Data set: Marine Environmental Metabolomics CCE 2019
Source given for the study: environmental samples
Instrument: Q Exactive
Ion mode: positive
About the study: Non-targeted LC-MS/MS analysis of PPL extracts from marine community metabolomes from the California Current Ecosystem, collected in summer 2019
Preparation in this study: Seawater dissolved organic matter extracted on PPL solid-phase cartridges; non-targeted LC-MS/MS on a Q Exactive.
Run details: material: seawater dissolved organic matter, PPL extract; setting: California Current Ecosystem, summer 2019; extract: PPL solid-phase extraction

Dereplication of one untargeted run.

{"title": "F1", "precursorMz": 530.3840, "chargeState": "1+", "rtS": 672, "peak_list": [[81.0704, 39, "C6H9+"], [84.0451, 79, "C4H6NO+"], [85.0292, 25, "C4H5O2+"], [93.0705, 20, "C7H9+"], [95.0861, 37, "C7H11+"], [102.0553, 34, "C4H8NO2+"], [105.0704, 21, "C8H9+"], [107.0860, 23, "C8H11+"], [145.1012, 63, "C11H13+"], [157.1008, 32, "C12H13+"], [159.1170, 100, "C12H15+"], [173.1326, 30, "C13H17+"], [236.1493, 23, "C10H22NO5+"], [411.3289, 35]]}
Annotation: Ion formula C32H52NO5+; adduct and structure open.

{"title": "F2", "precursorMz": 423.3102, "chargeState": "1+", "rtS": 674, "peak_list": [[111.0446, 5, "C6H7O2+"], [121.1015, 3], [153.0546, 4, "C8H9O3+"], [181.0498, 6, "C9H9O4+"], [191.1066, 4, "C12H15O2+"], [209.1172, 84, "C12H17O3+"], [237.1122, 100, "C13H17O4+"], [255.1225, 15, "C13H19O5+"], [293.1746, 14, "C17H25O4+"], [311.1864, 3], [367.2507, 4]]}
Annotation: Ion formula probably C25H43O5+.

{"title": "F3", "precursorMz": 273.2210, "chargeState": "1+", "rtS": 675, "peak_list": [[81.0703, 4, "C6H9+"], [95.0859, 11, "C7H11+"], [109.1013, 6, "C8H13+"], [119.0858, 6, "C9H11+"], [121.0648, 10, "C8H9O+"], [121.1013, 4], [131.0854, 5, "C10H11+"], [143.0852, 4, "C11H11+"], [157.1012, 6, "C12H13+"], [185.1328, 4, "C14H17+"], [189.1640, 4, "C14H21+"], [213.1631, 4], [255.2108, 6, "C19H27+"], [273.2209, 100, "C19H29O+ precursor"]]}
Annotation: Ion formula C19H29O+; adduct and structure open.

{"title": "F4", "precursorMz": 317.2473, "chargeState": "1+", "rtS": 676, "peak_list": [[81.0705, 29, "C6H9+"], [91.0549, 22, "C7H7+"], [93.0703, 22, "C7H9+"], [95.0862, 25, "C7H11+"], [105.0703, 21, "C8H9+"], [107.0857, 22, "C8H11+"], [109.1016, 21, "C8H13+"], [119.0857, 28, "C9H11+"], [121.1016, 23], [133.1016, 40], [135.1173, 24, "C10H15+"], [267.2115, 23, "C20H27+"], [285.2215, 32, "C20H29O+"], [317.2480, 100, "C21H33O2+ precursor"]]}
Annotation: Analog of FA 20:5; mass difference +14.0157, +CH2. That gives C21H32O2 ([M+H]+). Most simply one more CH2 (methylated form or homolog), position undetermined. The link is tentative.

{"title": "F5", "precursorMz": 437.3050, "chargeState": "1+", "rtS": 690, "peak_list": [[175.0753, 11, "C11H11O2+"], [259.1696, 4], [325.2137, 4], [379.2623, 4], [381.2425, 100, "C25H33O3+"], [405.2804, 9, "C28H37O2+"], [437.3040, 72, "C29H41O3+ precursor"]]}
Annotation: Ion formula C29H41O3+; adduct and structure open.
